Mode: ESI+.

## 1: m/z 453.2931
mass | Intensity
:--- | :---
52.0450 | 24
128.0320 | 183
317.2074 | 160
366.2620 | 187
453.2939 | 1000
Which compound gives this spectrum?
Likely formula C22H42N2O6 ([M+Na]+, ion C22H42N2NaO6+). Retention 315 s.
Structure candidates for C22H42N2O6 [M+Na]+, most likely first: N-3-hydroxy-13-methyl-hexadecanoyl glycyl-serine, CC(C)CCCCCCCCCCCC(O)CC(=O)NCC(=O)NC(CO)C(=O)O, p=7%; CCCCCCCCCCCCCCCC(=O)NC(CO)C(=O)NC(CO)C(=O)O (in silico), p=5%; something else, p=88%
Assigned peaks: 128.0320: C3H7NNaO3+; 317.2074: C15H29N2O5+; 366.2620: C19H37NNaO4+ (loss of C3H5NO2); 453.2939: precursor

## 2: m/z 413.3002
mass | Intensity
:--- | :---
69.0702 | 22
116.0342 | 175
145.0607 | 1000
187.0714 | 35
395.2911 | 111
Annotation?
Composition C22H41N2O5+; not identified further. Class: Carboxylic acids and derivatives. Retention 316 s.
Assigned peaks: 116.0342: C4H6NO3+; 145.0607: C5H9N2O3+; 395.2911: C22H39N2O4+ (loss of H2O)

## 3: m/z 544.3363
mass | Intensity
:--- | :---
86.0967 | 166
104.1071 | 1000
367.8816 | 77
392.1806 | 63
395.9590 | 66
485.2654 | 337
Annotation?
Likely formula C26H52NO7P ([M+Na]+, ion C26H52NNaO7P+). Class: Glycerophospholipids. Retention 320 s.
Assigned peaks: 86.0967: C5H12N+; 104.1071: C5H14NO+; 392.1806: C15H32NNaO7P+; 485.2654: C23H43NaO7P+ (loss of C3H9N)

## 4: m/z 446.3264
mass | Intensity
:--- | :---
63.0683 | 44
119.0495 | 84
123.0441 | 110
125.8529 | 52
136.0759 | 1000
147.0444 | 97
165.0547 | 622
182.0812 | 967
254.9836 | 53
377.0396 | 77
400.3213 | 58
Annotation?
Composition C27H44NO4+; not identified further. Class: Carboxylic acids and derivatives. Retention 322 s.
Assigned peaks: 119.0495: C8H7O+; 123.0441: C7H7O2+; 136.0759: C8H10NO+; 147.0444: C9H7O2+; 165.0547: C9H9O3+; 182.0812: C9H12NO3+; 400.3213: C26H42NO2+ (loss of CH2O2)

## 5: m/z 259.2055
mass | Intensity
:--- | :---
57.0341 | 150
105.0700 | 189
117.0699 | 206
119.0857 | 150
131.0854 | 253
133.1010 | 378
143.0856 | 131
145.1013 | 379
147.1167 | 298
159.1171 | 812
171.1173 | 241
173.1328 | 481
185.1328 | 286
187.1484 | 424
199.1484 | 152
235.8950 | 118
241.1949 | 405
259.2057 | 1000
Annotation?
Composition C18H27O+; not identified further. Retention 323 s.
Assigned peaks: 57.0341: C3H5O+; 105.0700: C8H9+; 117.0699: C9H9+; 119.0857: C9H11+; 131.0854: C10H11+; 133.1010: C10H13+; 143.0856: C11H11+; 145.1013: C11H13+; 147.1167: C11H15+; 159.1171: C12H15+; 171.1173: C13H15+ (loss of C5H12O); 173.1328: C13H17+ (loss of C5H10O); 185.1328: C14H17+ (loss of C4H10O); 187.1484: C14H19+ (loss of C4H8O); 199.1484: C15H19+ (loss of C3H8O); 241.1949: C18H25+ (loss of H2O); 259.2057: precursor

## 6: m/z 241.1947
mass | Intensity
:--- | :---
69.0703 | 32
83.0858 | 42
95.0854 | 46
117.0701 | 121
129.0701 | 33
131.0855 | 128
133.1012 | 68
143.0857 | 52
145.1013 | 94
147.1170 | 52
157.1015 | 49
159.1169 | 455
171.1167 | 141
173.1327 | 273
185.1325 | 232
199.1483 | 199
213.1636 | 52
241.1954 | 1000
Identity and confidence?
Composition C18H25+; not identified further. Retention 325 s.
Assigned peaks: 69.0703: C5H9+; 83.0858: C6H11+; 95.0854: C7H11+; 117.0701: C9H9+; 129.0701: C10H9+; 131.0855: C10H11+; 133.1012: C10H13+; 143.0857: C11H11+ (loss of C7H14); 145.1013: C11H13+ (loss of C7H12); 147.1170: C11H15+ (loss of C7H10); 157.1015: C12H13+ (loss of C6H12); 159.1169: C12H15+ (loss of C6H10); 171.1167: C13H15+ (loss of C5H10); 173.1327: C13H17+ (loss of C5H8); 185.1325: C14H17+ (loss of C4H8); 199.1483: C15H19+ (loss of C3H6); 213.1636: C16H21+ (loss of C2H4); 241.1954: precursor

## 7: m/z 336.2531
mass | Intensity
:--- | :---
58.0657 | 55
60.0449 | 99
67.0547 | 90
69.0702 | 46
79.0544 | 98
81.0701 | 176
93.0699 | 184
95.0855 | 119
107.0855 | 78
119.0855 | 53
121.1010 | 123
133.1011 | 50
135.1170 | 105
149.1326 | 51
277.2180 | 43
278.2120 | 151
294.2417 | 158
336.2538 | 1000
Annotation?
Composition C20H34NO3+; not identified further. Retention 326 s.
Assigned peaks: 58.0657: C3H8N+; 60.0449: C2H6NO+; 67.0547: C5H7+; 69.0702: C5H9+; 79.0544: C6H7+; 81.0701: C6H9+; 93.0699: C7H9+; 95.0855: C7H11+; 107.0855: C8H11+; 119.0855: C9H11+; 121.1010: C9H13+; 133.1011: C10H13+; 135.1170: C10H15+; 149.1326: C11H17+; 278.2120: C17H28NO2+ (loss of C3H6O); 294.2417: C18H32NO2+ (loss of C2H2O); 336.2538: precursor

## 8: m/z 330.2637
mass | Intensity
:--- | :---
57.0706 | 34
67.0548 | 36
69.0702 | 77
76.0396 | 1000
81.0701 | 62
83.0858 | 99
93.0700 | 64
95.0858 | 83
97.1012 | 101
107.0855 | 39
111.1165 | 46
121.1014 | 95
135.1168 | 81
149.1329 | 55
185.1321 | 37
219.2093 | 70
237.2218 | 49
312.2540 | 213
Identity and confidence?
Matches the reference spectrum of 3-hydroxyhexadecanoyl glycine. Formula C18H35NO4, ion [M+H]+, structure CCCCCCCCCCCCCC(O)CC(=O)NCC(=O)O. Chain, branch and double-bond positions are not determined. Class: Organic acids and derivatives > Carboxylic acids and derivatives. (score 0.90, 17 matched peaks). Retention 328 s.
Assigned peaks: 57.0706: C4H9+; 67.0548: C5H7+; 69.0702: C5H9+; 76.0396: C2H6NO2+; 81.0701: C6H9+; 83.0858: C6H11+; 93.0700: C7H9+; 95.0858: C7H11+; 97.1012: C7H13+; 107.0855: C8H11+; 111.1165: C8H15+; 121.1014: C9H13+; 135.1168: C10H15+; 149.1329: C11H17+; 237.2218: C16H29O+ (loss of C2H7NO3); 312.2540: C18H34NO3+ (loss of H2O)

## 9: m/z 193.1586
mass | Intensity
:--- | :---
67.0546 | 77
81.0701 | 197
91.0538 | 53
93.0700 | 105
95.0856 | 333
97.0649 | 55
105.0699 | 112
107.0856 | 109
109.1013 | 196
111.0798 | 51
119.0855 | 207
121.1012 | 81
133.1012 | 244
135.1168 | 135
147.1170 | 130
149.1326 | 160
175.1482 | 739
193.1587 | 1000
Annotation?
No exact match. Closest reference: 12-Hydroxy lauric acid, O=C(O)CCCCCCCCCCCO ([M+H-2H2O]+ 181.1587), shifted by +12.0000 (+C). 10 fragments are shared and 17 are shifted. Ion formula C13H21O+. Retention 329 s.
Assigned peaks: 67.0546: C5H7+; 81.0701: C6H9+; 91.0538: C7H7+; 93.0700: C7H9+; 95.0856: C7H11+ (loss of C6H10O); 97.0649: C6H9O+ (loss of C7H12); 105.0699: C8H9+ (loss of C5H12O); 107.0856: C8H11+ (loss of C5H10O); 109.1013: C8H13+ (loss of C5H8O); 111.0798: C7H11O+ (loss of C6H10); 119.0855: C9H11+ (loss of C4H10O); 121.1012: C9H13+ (loss of C4H8O); 133.1012: C10H13+ (loss of C3H8O); 135.1168: C10H15+ (loss of C3H6O); 147.1170: C11H15+ (loss of C2H6O); 149.1326: C11H17+ (loss of C2H4O); 175.1482: C13H19+ (loss of H2O); 193.1587: precursor

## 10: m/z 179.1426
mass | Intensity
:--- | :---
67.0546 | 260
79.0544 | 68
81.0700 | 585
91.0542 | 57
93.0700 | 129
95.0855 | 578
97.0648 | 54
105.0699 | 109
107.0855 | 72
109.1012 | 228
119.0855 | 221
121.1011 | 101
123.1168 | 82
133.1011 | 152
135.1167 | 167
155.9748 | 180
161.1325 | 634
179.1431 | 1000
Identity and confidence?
Composition C12H19O+; not identified further. Retention 329 s.
Assigned peaks: 67.0546: C5H7+; 79.0544: C6H7+; 81.0700: C6H9+ (loss of C6H10O); 91.0542: C7H7+ (loss of C5H12O); 93.0700: C7H9+ (loss of C5H10O); 95.0855: C7H11+ (loss of C5H8O); 97.0648: C6H9O+ (loss of C6H10); 105.0699: C8H9+ (loss of C4H10O); 107.0855: C8H11+ (loss of C4H8O); 109.1012: C8H13+ (loss of C4H6O); 119.0855: C9H11+ (loss of C3H8O); 121.1011: C9H13+ (loss of C3H6O); 123.1168: C9H15+ (loss of C3H4O); 133.1011: C10H13+ (loss of C2H6O); 135.1167: C10H15+ (loss of C2H4O); 161.1325: C12H17+ (loss of H2O); 179.1431: precursor

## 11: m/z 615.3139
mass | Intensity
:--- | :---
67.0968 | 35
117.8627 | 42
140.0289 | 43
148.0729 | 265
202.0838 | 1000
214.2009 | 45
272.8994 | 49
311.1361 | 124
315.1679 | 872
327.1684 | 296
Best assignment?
Likely formula C33H44N4O6 ([M+Na]+, ion C33H44N4NaO6+). Class: Tetrapyrroles and derivatives. Retention 330 s.
Structure candidates for C33H44N4O6 [M+Na]+, most likely first: C=CC1=C(C)C(Cc2[nH]c(CC3=C(CCC(=O)O)C(C)C(=CC4NC(=O)C(C)C4CC)N3)c(CCC(=O)O)c2C)NC1=O, p=14%; something else, p=86%
Assigned peaks: 148.0729: C7H11NNaO+; 202.0838: C10H13NNaO2+; 315.1679: C16H24N2NaO3+; 327.1684: C17H24N2NaO3+

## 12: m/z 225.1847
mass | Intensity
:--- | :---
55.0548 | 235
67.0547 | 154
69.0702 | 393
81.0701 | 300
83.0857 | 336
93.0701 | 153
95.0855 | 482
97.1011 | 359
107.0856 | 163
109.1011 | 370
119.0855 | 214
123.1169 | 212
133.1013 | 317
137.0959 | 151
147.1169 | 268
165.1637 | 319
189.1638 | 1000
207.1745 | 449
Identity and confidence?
Composition C14H25O2+; not identified further. Retention 330 s.
Assigned peaks: 55.0548: C4H7+; 67.0547: C5H7+; 69.0702: C5H9+; 81.0701: C6H9+; 83.0857: C6H11+; 93.0701: C7H9+; 95.0855: C7H11+; 97.1011: C7H13+; 107.0856: C8H11+; 109.1011: C8H13+; 119.0855: C9H11+; 123.1169: C9H15+; 137.0959: C9H13O+ (loss of C5H12O); 147.1169: C11H15+ (loss of C3H10O2); 165.1637: C12H21+ (loss of C2H4O2); 189.1638: C14H21+ (loss of 2 H2O); 207.1745: C14H23O+ (loss of H2O)

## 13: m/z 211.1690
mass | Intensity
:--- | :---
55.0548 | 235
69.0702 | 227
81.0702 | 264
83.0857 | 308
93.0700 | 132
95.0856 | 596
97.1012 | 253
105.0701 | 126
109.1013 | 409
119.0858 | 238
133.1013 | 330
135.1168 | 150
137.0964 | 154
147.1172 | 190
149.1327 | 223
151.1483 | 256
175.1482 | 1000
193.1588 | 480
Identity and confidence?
Level 3: related to the [M+H-H2O]+ ion of 12-Hydroxy lauric acid, O=C(O)CCCCCCCCCCCO, with +C (+12.0000 Da). 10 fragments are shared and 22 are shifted. Ion formula C13H23O2+. Retention 330 s.
Assigned peaks: 55.0548: C4H7+; 69.0702: C5H9+; 81.0702: C6H9+; 83.0857: C6H11+; 93.0700: C7H9+; 95.0856: C7H11+; 97.1012: C7H13+; 105.0701: C8H9+; 109.1013: C8H13+; 133.1013: C10H13+ (loss of C3H10O2); 135.1168: C10H15+ (loss of C3H8O2); 137.0964: C9H13O+ (loss of C4H10O); 147.1172: C11H15+ (loss of C2H8O2); 149.1327: C11H17+ (loss of C2H6O2); 151.1483: C11H19+ (loss of C2H4O2); 175.1482: C13H19+ (loss of 2 H2O); 193.1588: C13H21O+ (loss of H2O)

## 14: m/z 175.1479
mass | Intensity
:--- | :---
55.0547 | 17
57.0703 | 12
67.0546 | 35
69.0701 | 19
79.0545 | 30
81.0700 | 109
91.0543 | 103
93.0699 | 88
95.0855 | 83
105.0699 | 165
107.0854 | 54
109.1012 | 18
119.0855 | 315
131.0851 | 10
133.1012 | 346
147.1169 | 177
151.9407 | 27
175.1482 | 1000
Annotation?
Composition C13H19+; not identified further. Possibly an in-source product of scan 9. Retention 331 s.
Assigned peaks: 55.0547: C4H7+; 67.0546: C5H7+; 69.0701: C5H9+; 79.0545: C6H7+ (loss of C7H12); 81.0700: C6H9+ (loss of C7H10); 91.0543: C7H7+ (loss of C6H12); 93.0699: C7H9+ (loss of C6H10); 95.0855: C7H11+ (loss of C6H8); 105.0699: C8H9+ (loss of C5H10); 107.0854: C8H11+ (loss of C5H8); 109.1012: C8H13+ (loss of C5H6); 119.0855: C9H11+ (loss of C4H8); 133.1012: C10H13+ (loss of C3H6); 147.1169: C11H15+ (loss of C2H4); 175.1482: precursor

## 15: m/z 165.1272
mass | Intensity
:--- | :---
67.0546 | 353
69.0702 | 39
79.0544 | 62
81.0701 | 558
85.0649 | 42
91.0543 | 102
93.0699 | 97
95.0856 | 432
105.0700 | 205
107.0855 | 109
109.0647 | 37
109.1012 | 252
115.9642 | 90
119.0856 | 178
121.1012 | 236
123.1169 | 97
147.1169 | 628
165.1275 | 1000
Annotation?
Composition C11H17O+; not identified further. Class: Organooxygen compounds. Retention 331 s.
Assigned peaks: 67.0546: C5H7+ (loss of C6H10O); 69.0702: C5H9+ (loss of C6H8O); 79.0544: C6H7+ (loss of C5H10O); 81.0701: C6H9+ (loss of C5H8O); 85.0649: C5H9O+ (loss of C6H8); 91.0543: C7H7+ (loss of C4H10O); 93.0699: C7H9+ (loss of C4H8O); 95.0856: C7H11+ (loss of C4H6O); 105.0700: C8H9+ (loss of C3H8O); 107.0855: C8H11+ (loss of C3H6O); 109.0647: C7H9O+ (loss of C4H8); 109.1012: C8H13+ (loss of C3H4O); 119.0856: C9H11+ (loss of C2H6O); 121.1012: C9H13+ (loss of C2H4O); 123.1169: C9H15+ (loss of C2H2O); 147.1169: C11H15+ (loss of H2O); 165.1275: precursor

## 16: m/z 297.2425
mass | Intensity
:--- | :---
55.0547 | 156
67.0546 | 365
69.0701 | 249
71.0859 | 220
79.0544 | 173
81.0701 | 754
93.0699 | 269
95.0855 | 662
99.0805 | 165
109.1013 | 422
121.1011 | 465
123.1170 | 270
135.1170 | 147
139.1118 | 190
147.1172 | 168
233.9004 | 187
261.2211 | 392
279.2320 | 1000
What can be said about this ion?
Composition C18H33O3+; not identified further. Retention 337 s.
Assigned peaks: 55.0547: C4H7+; 67.0546: C5H7+; 69.0701: C5H9+; 71.0859: C5H11+; 79.0544: C6H7+; 81.0701: C6H9+; 93.0699: C7H9+; 95.0855: C7H11+; 99.0805: C6H11O+; 109.1013: C8H13+; 121.1011: C9H13+; 123.1170: C9H15+; 135.1170: C10H15+; 139.1118: C9H15O+; 147.1172: C11H15+; 261.2211: C18H29O+ (loss of 2 H2O); 279.2320: C18H31O2+ (loss of H2O)

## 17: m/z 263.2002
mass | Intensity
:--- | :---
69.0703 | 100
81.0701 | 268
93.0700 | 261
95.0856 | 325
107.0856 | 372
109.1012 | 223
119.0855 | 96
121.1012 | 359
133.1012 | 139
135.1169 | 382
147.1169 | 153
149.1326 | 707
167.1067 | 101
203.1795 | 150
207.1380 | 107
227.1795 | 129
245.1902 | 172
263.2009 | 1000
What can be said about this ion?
Composition C17H27O2+; not identified further. Retention 339 s.
Assigned peaks: 69.0703: C5H9+; 81.0701: C6H9+; 93.0700: C7H9+; 95.0856: C7H11+; 107.0856: C8H11+; 109.1012: C8H13+; 119.0855: C9H11+; 121.1012: C9H13+; 133.1012: C10H13+; 135.1169: C10H15+; 147.1169: C11H15+; 149.1326: C11H17+; 167.1067: C10H15O2+ (loss of C7H12); 203.1795: C15H23+ (loss of C2H4O2); 207.1380: C13H19O2+ (loss of C4H8); 227.1795: C17H23+ (loss of 2 H2O); 245.1902: C17H25O+ (loss of H2O); 263.2009: precursor

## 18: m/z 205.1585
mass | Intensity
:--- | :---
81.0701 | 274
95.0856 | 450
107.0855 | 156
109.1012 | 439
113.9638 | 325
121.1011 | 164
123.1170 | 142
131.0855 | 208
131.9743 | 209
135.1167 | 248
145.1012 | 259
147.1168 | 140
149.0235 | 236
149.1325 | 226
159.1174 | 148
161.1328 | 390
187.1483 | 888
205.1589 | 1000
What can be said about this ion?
Composition C14H21O+; not identified further. Retention 340 s.
Assigned peaks: 81.0701: C6H9+; 95.0856: C7H11+; 107.0855: C8H11+ (loss of C6H10O); 109.1012: C8H13+ (loss of C6H8O); 121.1011: C9H13+ (loss of C5H8O); 123.1170: C9H15+ (loss of C5H6O); 131.0855: C10H11+ (loss of C4H10O); 135.1167: C10H15+ (loss of C4H6O); 145.1012: C11H13+ (loss of C3H8O); 147.1168: C11H15+ (loss of C3H6O); 149.1325: C11H17+ (loss of C3H4O); 159.1174: C12H15+ (loss of C2H6O); 161.1328: C12H17+ (loss of C2H4O); 187.1483: C14H19+ (loss of H2O); 205.1589: precursor

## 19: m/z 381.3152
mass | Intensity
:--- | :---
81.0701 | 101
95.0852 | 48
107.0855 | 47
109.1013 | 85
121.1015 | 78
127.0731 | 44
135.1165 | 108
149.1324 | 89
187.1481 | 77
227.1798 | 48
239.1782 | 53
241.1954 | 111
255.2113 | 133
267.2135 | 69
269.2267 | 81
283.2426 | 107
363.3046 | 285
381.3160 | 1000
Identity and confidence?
Composition C27H41O+; not identified further. Class: Steroids and steroid derivatives. Retention 342 s.
Assigned peaks: 81.0701: C6H9+; 95.0852: C7H11+; 107.0855: C8H11+; 109.1013: C8H13+; 121.1015: C9H13+; 135.1165: C10H15+; 149.1324: C11H17+; 187.1481: C14H19+; 227.1798: C17H23+; 241.1954: C18H25+; 255.2113: C19H27+; 269.2267: C20H29+; 283.2426: C21H31+ (loss of C6H10O); 363.3046: C27H39+ (loss of H2O); 381.3160: precursor

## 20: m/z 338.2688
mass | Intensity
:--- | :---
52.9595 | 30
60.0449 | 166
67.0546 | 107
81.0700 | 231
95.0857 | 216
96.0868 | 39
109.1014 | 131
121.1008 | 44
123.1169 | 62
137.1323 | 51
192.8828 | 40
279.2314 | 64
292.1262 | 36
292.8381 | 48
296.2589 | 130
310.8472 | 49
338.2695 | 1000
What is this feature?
Composition C20H36NO3+; not identified further. Retention 343 s.
Assigned peaks: 60.0449: C2H6NO+; 67.0546: C5H7+; 81.0700: C6H9+; 95.0857: C7H11+; 109.1014: C8H13+; 121.1008: C9H13+; 123.1169: C9H15+; 137.1323: C10H17+; 279.2314: C18H31O2+ (loss of C2H5NO); 296.2589: C18H34NO2+ (loss of C2H2O); 338.2695: precursor

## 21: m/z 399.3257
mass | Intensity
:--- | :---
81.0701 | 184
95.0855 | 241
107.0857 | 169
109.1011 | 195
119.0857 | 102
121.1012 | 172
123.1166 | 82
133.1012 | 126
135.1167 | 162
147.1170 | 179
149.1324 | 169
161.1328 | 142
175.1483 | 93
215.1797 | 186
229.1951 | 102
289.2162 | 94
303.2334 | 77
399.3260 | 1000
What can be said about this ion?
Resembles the [M+H-2H2O]+ spectrum of ChenoDeoxyCholic acid (CC(CCC(=O)O)C1CCC2C3C(O)CC4CC(O)CCC4(C)C3CCC12C, m/z 357.2788); the precursor differs by +C3H6. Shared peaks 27, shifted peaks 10. That gives C27H43O2+. The formula is firmer than the structure. Retention 344 s.
Assigned peaks: 81.0701: C6H9+; 95.0855: C7H11+; 107.0857: C8H11+; 109.1011: C8H13+; 119.0857: C9H11+; 121.1012: C9H13+; 123.1166: C9H15+; 133.1012: C10H13+; 135.1167: C10H15+; 147.1170: C11H15+; 149.1324: C11H17+; 161.1328: C12H17+; 175.1483: C13H19+; 215.1797: C16H23+; 229.1951: C17H25+; 289.2162: C19H29O2+; 399.3260: precursor

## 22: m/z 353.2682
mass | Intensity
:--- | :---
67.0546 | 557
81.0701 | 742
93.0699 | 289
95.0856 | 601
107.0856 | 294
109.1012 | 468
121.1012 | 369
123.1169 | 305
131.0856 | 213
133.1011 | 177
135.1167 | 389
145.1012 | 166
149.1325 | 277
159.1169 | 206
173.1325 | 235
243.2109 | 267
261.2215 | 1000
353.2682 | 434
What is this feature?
Lipid MG 18:3 (C21H36O4, [M+H]+); chains and positions are not fixed. Retention 344 s.
Assigned peaks: 67.0546: C5H7+; 81.0701: C6H9+; 93.0699: C7H9+; 95.0856: C7H11+; 107.0856: C8H11+; 109.1012: C8H13+; 121.1012: C9H13+; 123.1169: C9H15+; 131.0856: C10H11+; 133.1011: C10H13+; 135.1167: C10H15+; 145.1012: C11H13+; 149.1325: C11H17+; 159.1169: C12H15+; 173.1325: C13H17+; 243.2109: C18H27+; 261.2215: C18H29O+ (loss of C3H8O3); 353.2682: precursor

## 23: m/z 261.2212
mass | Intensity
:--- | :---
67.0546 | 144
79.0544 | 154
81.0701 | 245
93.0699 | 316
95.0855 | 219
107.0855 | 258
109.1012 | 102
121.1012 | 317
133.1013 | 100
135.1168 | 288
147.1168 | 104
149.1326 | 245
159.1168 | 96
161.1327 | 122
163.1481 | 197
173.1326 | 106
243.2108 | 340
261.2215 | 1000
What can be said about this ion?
Composition C18H29O+; not identified further. Co-elutes with scan 22, which gives this ion as a fragment: possibly formed in the source. Retention 345 s.
Assigned peaks: 67.0546: C5H7+; 79.0544: C6H7+; 81.0701: C6H9+; 93.0699: C7H9+; 95.0855: C7H11+; 107.0855: C8H11+; 109.1012: C8H13+; 121.1012: C9H13+; 133.1013: C10H13+; 135.1168: C10H15+; 147.1168: C11H15+; 149.1326: C11H17+; 159.1168: C12H15+; 161.1327: C12H17+; 163.1481: C12H19+ (loss of C6H10O); 173.1326: C13H17+ (loss of C5H12O); 243.2108: C18H27+ (loss of H2O); 261.2215: precursor

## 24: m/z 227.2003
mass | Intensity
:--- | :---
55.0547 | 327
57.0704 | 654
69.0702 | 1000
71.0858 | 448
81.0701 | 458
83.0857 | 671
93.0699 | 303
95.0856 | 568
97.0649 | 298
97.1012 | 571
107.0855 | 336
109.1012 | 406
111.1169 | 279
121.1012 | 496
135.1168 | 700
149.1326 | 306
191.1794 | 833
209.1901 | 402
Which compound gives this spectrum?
Composition C14H27O2+; not identified further. Retention 349 s.
Assigned peaks: 55.0547: C4H7+; 57.0704: C4H9+; 69.0702: C5H9+; 71.0858: C5H11+; 81.0701: C6H9+; 83.0857: C6H11+; 93.0699: C7H9+; 95.0856: C7H11+; 97.0649: C6H9O+; 97.1012: C7H13+; 107.0855: C8H11+; 109.1012: C8H13+; 111.1169: C8H15+; 121.1012: C9H13+; 149.1326: C11H17+ (loss of C3H10O2); 191.1794: C14H23+ (loss of 2 H2O); 209.1901: C14H25O+ (loss of H2O)

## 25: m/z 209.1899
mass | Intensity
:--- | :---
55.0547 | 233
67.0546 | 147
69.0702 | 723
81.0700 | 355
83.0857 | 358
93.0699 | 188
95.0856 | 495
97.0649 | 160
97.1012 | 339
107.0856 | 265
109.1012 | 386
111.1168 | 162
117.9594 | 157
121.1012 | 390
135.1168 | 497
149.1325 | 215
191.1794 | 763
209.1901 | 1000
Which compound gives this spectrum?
Composition C14H25O+; not identified further. Class: Fatty Acyls. Retention 350 s.
Assigned peaks: 55.0547: C4H7+; 67.0546: C5H7+; 69.0702: C5H9+; 81.0700: C6H9+; 83.0857: C6H11+; 93.0699: C7H9+; 95.0856: C7H11+; 97.0649: C6H9O+; 97.1012: C7H13+; 107.0856: C8H11+; 109.1012: C8H13+; 111.1168: C8H15+ (loss of C6H10O); 121.1012: C9H13+ (loss of C5H12O); 135.1168: C10H15+ (loss of C4H10O); 149.1325: C11H17+ (loss of C3H8O); 191.1794: C14H23+ (loss of H2O); 209.1901: precursor

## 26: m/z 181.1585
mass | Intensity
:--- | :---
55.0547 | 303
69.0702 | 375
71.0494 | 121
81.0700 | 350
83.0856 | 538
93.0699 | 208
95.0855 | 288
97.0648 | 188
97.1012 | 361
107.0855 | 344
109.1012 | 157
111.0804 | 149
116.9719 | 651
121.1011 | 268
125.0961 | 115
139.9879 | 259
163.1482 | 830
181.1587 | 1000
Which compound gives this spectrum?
Composition C12H21O+; not identified further. Retention 350 s.
Assigned peaks: 55.0547: C4H7+; 69.0702: C5H9+; 71.0494: C4H7O+; 81.0700: C6H9+; 83.0856: C6H11+ (loss of C6H10O); 93.0699: C7H9+ (loss of C5H12O); 95.0855: C7H11+ (loss of C5H10O); 97.0648: C6H9O+ (loss of C6H12); 97.1012: C7H13+ (loss of C5H8O); 107.0855: C8H11+ (loss of C4H10O); 109.1012: C8H13+ (loss of C4H8O); 111.0804: C7H11O+ (loss of C5H10); 121.1011: C9H13+ (loss of C3H8O); 125.0961: C8H13O+ (loss of C4H8); 163.1482: C12H19+ (loss of H2O); 181.1587: precursor

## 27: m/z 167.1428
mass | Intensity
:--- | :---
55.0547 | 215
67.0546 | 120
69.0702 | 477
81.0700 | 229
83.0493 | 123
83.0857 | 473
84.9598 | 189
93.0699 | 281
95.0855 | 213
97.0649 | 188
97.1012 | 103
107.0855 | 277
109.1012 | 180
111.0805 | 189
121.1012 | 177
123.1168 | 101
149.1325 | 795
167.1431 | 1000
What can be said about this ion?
Composition C11H19O+; not identified further. Retention 350 s.
Assigned peaks: 55.0547: C4H7+; 67.0546: C5H7+; 69.0702: C5H9+ (loss of C6H10O); 81.0700: C6H9+ (loss of C5H10O); 83.0493: C5H7O+ (loss of C6H12); 83.0857: C6H11+ (loss of C5H8O); 93.0699: C7H9+ (loss of C4H10O); 95.0855: C7H11+ (loss of C4H8O); 97.0649: C6H9O+ (loss of C5H10); 97.1012: C7H13+ (loss of C4H6O); 107.0855: C8H11+ (loss of C3H8O); 109.1012: C8H13+ (loss of C3H6O); 111.0805: C7H11O+ (loss of C4H8); 121.1012: C9H13+ (loss of C2H6O); 123.1168: C9H15+ (loss of C2H4O); 149.1325: C11H17+ (loss of H2O); 167.1431: precursor

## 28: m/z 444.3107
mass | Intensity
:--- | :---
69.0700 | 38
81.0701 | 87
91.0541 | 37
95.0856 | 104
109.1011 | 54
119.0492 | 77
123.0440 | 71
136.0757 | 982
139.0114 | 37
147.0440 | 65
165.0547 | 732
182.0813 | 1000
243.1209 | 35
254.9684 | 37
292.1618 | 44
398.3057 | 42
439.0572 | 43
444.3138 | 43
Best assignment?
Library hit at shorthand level: FA 18:2 amide of tyrosine | C27H41NO4 | [M+H]+. (N-acyl amide). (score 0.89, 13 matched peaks). Retention 354 s.
Assigned peaks: 81.0701: C6H9+; 91.0541: C7H7+; 95.0856: C7H11+; 109.1011: C8H13+; 119.0492: C8H7O+; 123.0440: C7H7O2+; 136.0757: C8H10NO+; 147.0440: C9H7O2+; 165.0547: C9H9O3+; 182.0813: C9H12NO3+; 444.3138: precursor

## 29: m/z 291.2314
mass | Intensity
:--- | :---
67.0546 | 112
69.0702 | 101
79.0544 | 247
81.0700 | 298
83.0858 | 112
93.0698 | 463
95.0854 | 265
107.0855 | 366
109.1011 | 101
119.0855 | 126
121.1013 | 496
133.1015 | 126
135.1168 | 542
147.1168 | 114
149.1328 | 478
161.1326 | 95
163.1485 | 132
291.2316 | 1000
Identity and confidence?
Composition C19H31O2+; not identified further. Class: Fatty Acyls. Retention 373 s.
Assigned peaks: 67.0546: C5H7+; 69.0702: C5H9+; 79.0544: C6H7+; 81.0700: C6H9+; 83.0858: C6H11+; 93.0698: C7H9+; 95.0854: C7H11+; 107.0855: C8H11+; 109.1011: C8H13+; 119.0855: C9H11+; 121.1013: C9H13+; 133.1015: C10H13+; 135.1168: C10H15+; 147.1168: C11H15+; 149.1328: C11H17+; 161.1326: C12H17+; 163.1485: C12H19+; 291.2316: precursor

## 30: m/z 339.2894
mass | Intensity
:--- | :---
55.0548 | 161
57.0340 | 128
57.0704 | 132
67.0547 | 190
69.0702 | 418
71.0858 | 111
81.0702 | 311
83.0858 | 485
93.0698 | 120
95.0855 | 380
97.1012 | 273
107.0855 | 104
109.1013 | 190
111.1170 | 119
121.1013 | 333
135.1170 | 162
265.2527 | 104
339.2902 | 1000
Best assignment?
Composition C21H39O3+; not identified further. Class: Glycerolipids. Retention 385 s.
Assigned peaks: 55.0548: C4H7+; 57.0340: C3H5O+; 57.0704: C4H9+; 67.0547: C5H7+; 69.0702: C5H9+; 71.0858: C5H11+; 81.0702: C6H9+; 83.0858: C6H11+; 93.0698: C7H9+; 95.0855: C7H11+; 97.1012: C7H13+; 107.0855: C8H11+; 109.1013: C8H13+; 111.1170: C8H15+; 121.1013: C9H13+; 135.1170: C10H15+; 265.2527: C18H33O+ (loss of C3H6O2); 339.2902: precursor

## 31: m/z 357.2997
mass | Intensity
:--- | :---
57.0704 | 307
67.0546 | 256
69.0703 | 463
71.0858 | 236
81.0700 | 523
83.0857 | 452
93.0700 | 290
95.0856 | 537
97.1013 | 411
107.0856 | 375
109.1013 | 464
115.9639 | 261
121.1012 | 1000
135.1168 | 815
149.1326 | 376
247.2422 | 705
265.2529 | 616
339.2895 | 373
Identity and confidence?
MG 18:1, C21H40O4, [M+H]+ (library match). (monoacylglycerol). Retention 387 s.
Assigned peaks: 57.0704: C4H9+; 67.0546: C5H7+; 69.0703: C5H9+; 71.0858: C5H11+; 81.0700: C6H9+; 83.0857: C6H11+; 93.0700: C7H9+; 95.0856: C7H11+; 97.1013: C7H13+; 107.0856: C8H11+; 109.1013: C8H13+; 121.1012: C9H13+; 135.1168: C10H15+; 149.1326: C11H17+; 247.2422: C18H31+; 265.2529: C18H33O+ (loss of C3H8O3); 339.2895: C21H39O3+ (loss of H2O)

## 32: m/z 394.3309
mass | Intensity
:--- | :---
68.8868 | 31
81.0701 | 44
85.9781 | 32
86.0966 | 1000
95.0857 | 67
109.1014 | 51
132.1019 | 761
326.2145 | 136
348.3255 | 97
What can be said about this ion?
FA 18:2 amide of leucine, C24H43NO3, [M+H]+ (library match). Class: N-acyl amide. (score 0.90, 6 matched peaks). Retention 390 s.
Assigned peaks: 81.0701: C6H9+; 86.0966: C5H12N+; 95.0857: C7H11+; 109.1014: C8H13+; 132.1019: C6H14NO2+; 348.3255: C23H42NO+ (loss of CH2O2)

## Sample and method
Source: Homo sapiens
Mass spectrometer: Q Exactive
Treatment: Rox diet
Clinical group: rheumatoid arthritis
Time: day 0 of diet
Material: feces
Study: Pilot Data - Human Rheumatoid arthritis
Keywords: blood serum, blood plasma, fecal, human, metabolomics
